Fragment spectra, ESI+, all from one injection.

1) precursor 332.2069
intense (above 25% of base peak): m/z 332.2082 [precursor] 189.1128 [C9H17O4+] 85.0281 [C4H5O2+]
moderate (5-25%): m/z 273.1346 171.1009 [C9H15O3+] 125.0958 [C8H13O+] 114.0658 97.1012 [C7H13+] 83.0851 [C6H11+] 60.0812 [C3H10N+] 57.0337 [C3H5O+] 55.0545 [C4H7+]
faint (below 5%): m/z 286.1064 153.0902 144.1013 107.0857 91.0544 84.0810 69.0700 67.0544
Assignment: acylcarnitine; CAR 9:1;O2; C16H29NO6; [M+H]+. Retention 8.7 min.

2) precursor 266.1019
intense (above 25% of base peak): m/z 130.0499 [C5H8NO3+] 91.0542 [C7H7+ benzyl/tropylium] 84.0444 [C4H6NO+]
moderate (5-25%): m/z 148.0609 [C5H10NO4+ (*NC(CCC(=O)O)C(=O)O)] 120.0802 102.0547 [C4H8NO2+] 56.0497 [C3H6N+]
faint (below 5%): m/z 103.0545 87.0441 65.0387
Assignment: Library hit: N-Phenylacetylglutamic acid; C13H15NO5; [M+H]+; O=C(O)CCC(NC(=O)Cc1ccccc1)C(=O)O. No standard was run, so an isomer is possible. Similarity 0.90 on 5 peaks. Retention 9.8 min.

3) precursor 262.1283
intense (above 25% of base peak): m/z 262.1276 [precursor] 85.0286 [C4H5O2+]
moderate (5-25%): m/z 221.0475 218.1402 144.1013 [C7H14NO2+] 84.0810 [C5H10N+] 60.0810 [C3H10N+] 59.0731 58.0655 [C3H8N+]
faint (below 5%): m/z 203.0557 103.0387 57.0337
Assignment: CAR 4:1;O2, C11H19NO6, [M+H]+; acylcarnitine by its class-specific fragments. The places of the oxygens and of any double bond are not determined. Retention 10.3 min.

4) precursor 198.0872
intense (above 25% of base peak): m/z 110.0717 [C5H8N3+ histidine immonium]
moderate (5-25%): m/z 198.0880 [precursor] 180.0765 [C8H10N3O2+ (H2O lost)] 156.0760 [C6H10N3O2+ (C2H2O lost)] 152.0818 [C7H10N3O+ (CH2O2 lost)] 95.0601 [C5H7N2+] 93.0445 [C5H5N2+] 83.0601 [C4H7N2+ (*Cc1cnc[nH]1)]
faint (below 5%): m/z 82.0524 56.0498 [C3H6N+]
Assignment: Neutral formula C8H11N3O3 ([M+H]+); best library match N-Acetylhistidine, SMILES C(Cc1cnc[nH]1)(NC(C)=O)C(=O)O. No standard was run, so an isomer is possible. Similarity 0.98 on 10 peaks. Retention 9.4 min.

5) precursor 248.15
intense (above 25% of base peak): m/z 248.1494 [precursor] 85.0285 [C4H5O2+]
moderate (5-25%): m/z 189.0766 [C8H13O5+ (C3H9N lost)] 103.0389 [C4H7O3+] 60.0809 [C3H10N+]
faint (below 5%): m/z 87.0433 57.0336
Assignment: acylcarnitine; CAR 4:0;O; C11H21NO5; [M+H]+. Retention 9.8 min.

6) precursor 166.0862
intense (above 25% of base peak): m/z 120.0803 [C8H10N+ phenylalanine immonium] 103.0547 [C8H7+ (CH5NO2 lost)]
moderate (5-25%): m/z 166.0853 [precursor]
faint (below 5%): m/z 149.0455 131.0491 128.0450 124.0868 124.0503 110.0346 93.0702 [C7H9+ (*Cc1ccccc1)] 91.0545 [C7H7+ benzyl/tropylium] 79.0540 [C6H7+ (*c1ccccc1)] 57.0447 53.0388 [C4H5+]
Assignment: C9H11NO2, seen as [M+H]+. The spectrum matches Phenylalanine, NC(Cc1ccccc1)C(=O)O (MSI level 2). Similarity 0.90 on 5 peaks. Retention 9.2 min.

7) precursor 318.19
intense (above 25% of base peak): m/z 318.1897 [precursor] 85.0286 [C4H5O2+] 69.0700 [C5H9+]
moderate (5-25%): m/z 259.1198 175.0968 [C8H15O4+] 157.0852 [C8H13O3+] 115.0754 [C6H11O2+] 114.0658 71.0492 [C4H7O+] 60.0810 [C3H10N+]
faint (below 5%): m/z 241.2884 241.1072 [C12H17O5+ (C3H11NO lost)] 198.1464 144.1014 [C7H14NO2+] 139.0767 97.0649 [C6H9O+] 83.0859 [C6H11+] 79.0539 [C6H7+] 64.9274 62.9445
Assignment: acylcarnitine; CAR 8:1;O2; C15H27NO6; [M+H]+. The places of the oxygens and of any double bond are not determined. Retention 8.7 min.

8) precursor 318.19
intense (above 25% of base peak): m/z 318.1901 [precursor] 175.0966 [C8H15O4+ (*OC(=O)CCCCCCC(=O)O)] 85.0287 [C4H5O2+]
moderate (5-25%): m/z 259.1155 157.0848 111.0809 [C7H11O+] 84.0803 83.0853 [C6H11+] 69.0701 [C5H9+] 60.0811 [C3H10N+ protonated trimethylamine] 55.0544
faint (below 5%): m/z 144.1014 [C7H14NO2+ (*C(CCC(=O)[O-])[N+](C)(C)C)] 139.0751 [C8H11O2+] 57.0337
Assignment: Suberoyl-L-carnitine, C15H27NO6, [M+H]+, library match (level 2). SMILES C[N+](C)(C)C(CCC(=O)[O-])OC(=O)CCCCCCC(=O)O. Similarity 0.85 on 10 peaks. Retention 9.3 min.

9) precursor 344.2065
intense (above 25% of base peak): m/z 344.2057 [precursor] 85.0288 [C4H5O2+]
moderate (5-25%): m/z 267.1218 [C14H19O5+ (C3H11NO lost)] 239.1264 168.1014 [C9H14NO2+] 165.0906 [C10H13O2+] 150.0920 [C9H12NO+] 135.0679 119.0856 [C9H11+] 95.0855 [C7H11+] 91.0544 [C7H7+] 67.0545 [C5H7+] 60.0810 [C3H10N+] 57.0337 [C3H5O+]
faint (below 5%): m/z 285.1314 183.1011 137.0961 109.1013 109.0646 93.0701 79.0539 [C6H7+] 55.0547
Assignment: Lipid: CAR 10:2;O2 (C17H29NO6, [M+H]+). Retention 8.3 min.

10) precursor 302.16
intense (above 25% of base peak): m/z 302.1599 [precursor] 85.0285 [C4H5O2+] 71.0492 [C4H7O+]
moderate (5-25%): m/z 250.9092 243.0865 [C11H15O6+ (C3H9N lost)] 236.9157 203.1464 197.0818 196.1770 184.8548 172.0751 [C11H10NO+] 169.7923 159.0644 [C7H11O4+] 141.0545 [C7H9O3+] 113.0602 [C6H9O2+] 91.0544 [C7H7+] 60.0810 [C3H10N+]
faint (below 5%): m/z 190.8090 58.0244 57.0337 [C3H5O+]
Assignment: Lipid: CAR 7:2;O2 (C14H23NO6, [M+H]+). Retention 9.9 min.

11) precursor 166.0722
intense (above 25% of base peak): m/z 166.0731 [precursor]
moderate (5-25%): m/z 149.0453 [C6H5N4O+ (NH3 lost)] 142.0610 124.0501 [C5H6N3O+ (CH2N2 lost)]
faint (below 5%): m/z 153.0399 148.0613 124.0867 123.0665 120.0802 107.0236 [C5H3N2O+ (CH5N3 lost)] 103.0546 96.0550 [C4H6N3+ (C2H2N2O lost)] 94.0399 [C4H4N3+ (C2H4N2O lost)] 79.0292 [C4H3N2+ (C2H5N3O lost)] 69.0445 [C3H5N2+ (C3H3N3O lost)] 67.0289 [C3H3N2+ (C3H5N3O lost)] 55.0291 [C2H3N2+]
Assignment: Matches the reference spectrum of 7-MeG. Formula C6H7N5O, ion [M+H]+, structure Cn1cnc2[nH]c(=N)nc(O)c21. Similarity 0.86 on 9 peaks. Retention 8.9 min.

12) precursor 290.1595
intense (above 25% of base peak): m/z 290.1606 [precursor] 231.0869 [C10H15O6+ (C3H9N lost)] 85.0280 [C4H5O2+]
moderate (5-25%): m/z 213.0749 [C10H13O5+ (C3H11NO lost)] 129.0543 [C6H9O3+] 101.0601 [C5H9O2+] 83.0492 [C5H7O+] 60.0812 [C3H10N+] 59.0495 [C3H7O+] 57.0337 [C3H5O+] 55.0544 [C4H7+]
faint (below 5%): m/z 144.1013 [C7H14NO2+] 111.0443 84.0810
Assignment: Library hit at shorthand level: CAR 6:1;O2 | C13H23NO6 | [M+H]+. The places of the oxygens and of any double bond are not determined. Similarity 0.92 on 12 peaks. Retention 10.1 min.

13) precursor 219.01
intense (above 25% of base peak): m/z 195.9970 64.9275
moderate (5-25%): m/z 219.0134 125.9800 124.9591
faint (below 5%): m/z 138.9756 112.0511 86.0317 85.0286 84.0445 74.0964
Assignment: Not annotated. Retention 8.8 min.

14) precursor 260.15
intense (above 25% of base peak): m/z 260.1469 [precursor] 99.0438 [C5H7O2+] 85.0287 [C4H5O2+]
moderate (5-25%): m/z 201.0752 [C9H13O5+ (C3H9N lost)] 117.0547 [C5H9O3+] 71.0492 [C4H7O+] 60.0810 [C3H10N+]
faint (below 5%): m/z 163.9879 144.1014 [C7H14NO2+] 112.0499 91.0544 84.0803 80.9625 57.0337
Assignment: Level 3: CAR 5:1;O | C12H21NO5 | [M+H]+. Retention 8.4 min.

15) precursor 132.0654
intense (above 25% of base peak): m/z 114.0554 [C5H8NO2+ (H2O lost)] 90.0549 [C3H8NO2+ (C2H2O lost)] 72.0446 [C3H6NO+ (C2H4O2 lost)]
moderate (5-25%): m/z 114.0912 86.0597 [C4H8NO+ (CH2O2 lost)] 55.0180 [C3H3O+ (C2H7NO2 lost)]
faint (below 5%): m/z 115.0988 88.0754 [C4H10NO+ (CO2 lost)] 73.0283 [C3H5O2+ (C2H5NO lost)] 70.0650 [C4H8N+ (CH2O3 lost)] 62.9294 61.9143 60.0448 [C2H6NO+ (C3H4O2 lost)] 58.0651 [C3H8N+ (C2H2O3 lost)]
Assignment: Level 3: C5H9NO3 | [M+H]+ | 5-aminolevulinic acid or isomer | NCC(=O)CCC(=O)O. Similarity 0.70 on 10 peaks. Retention 8.7 min.

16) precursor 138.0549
intense (above 25% of base peak): m/z 138.0555 [precursor]
moderate (5-25%): m/z 110.0599 [C6H8NO+ (CO lost)] 96.0441 [C5H6NO+ (C2H2O lost)] 94.0651 [C6H8N+ (CO2 lost)]
faint (below 5%): m/z 132.1010 127.0506 123.9636 123.9348 121.9665 121.0647 114.0657 111.1164 104.0712 93.0573 [C6H7N+•] 92.0497 [C6H6N+ (CH2O2 lost)] 86.0599 81.0447 80.0498 79.0418 78.0338 [C5H4N+ (C2H4O2 lost)] 74.0964 67.0544 [C5H7+ (C2HNO2 lost)] 65.0387 [C5H5+ (C2H3NO2 lost)] 61.0400 53.0389 [C4H5+ (C3H3NO2 lost)]
Assignment: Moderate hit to Trigonelline, O=C([O-])c1ccc[n+](C)c1; C7H7NO2 as [M+H]+. The formula is firmer than the structure. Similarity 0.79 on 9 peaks. Retention 10.4 min.

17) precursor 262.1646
intense (above 25% of base peak): m/z 262.1647 [precursor] 85.0286 [C4H5O2+]
moderate (5-25%): m/z 145.0493 [C6H9O4+] 60.0810 [C3H10N+] 59.0494 [C3H7O+]
faint (below 5%): m/z 185.0810 144.1024 103.0387 84.0810 58.0655 57.0338
Assignment: acylcarnitine; CAR 5:0;O; C12H23NO5; [M+H]+. Retention 9.1 min.

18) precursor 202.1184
intense (above 25% of base peak): m/z 202.1176 [precursor] 71.0602 [C3H7N2+] 70.0651 [C4H8N+]
moderate (5-25%): m/z 158.1283 [C7H16N3O+ (CO2 lost)] 114.0553 [C5H8NO2+ (C3H8N2O lost)] 88.0753 71.0494 69.0335 [C4H5O+]
faint (below 5%): m/z 174.1250 140.1184 [C7H14N3+ (CH2O3 lost)] 115.0390 [C5H7O3+ (*CCCC(=O)C(=O)O)] 88.0871 [C3H10N3+] 57.0447 53.0023
Assignment: [M+H]+, C8H15N3O3, CN(C)C(=N)NCCCC(=O)C(=O)O, 2-Oxo-5-(3,3-dimethylguanidine-1-yl)pentanoic acid [level 2]. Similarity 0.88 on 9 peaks. Retention 9.8 min.

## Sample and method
Source: Homo sapiens
Mass spectrometer: Q Exactive
Study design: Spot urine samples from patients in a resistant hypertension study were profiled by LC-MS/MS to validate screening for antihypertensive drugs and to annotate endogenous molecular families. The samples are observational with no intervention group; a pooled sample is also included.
Sample: clinical group: resistant hypertension patients; material: urine; extract: chloroform/methanol/water (1:3:1); method: pHILIC, Q Exactive, positive mode MS/MS; smoking: NonSmoker
Dataset: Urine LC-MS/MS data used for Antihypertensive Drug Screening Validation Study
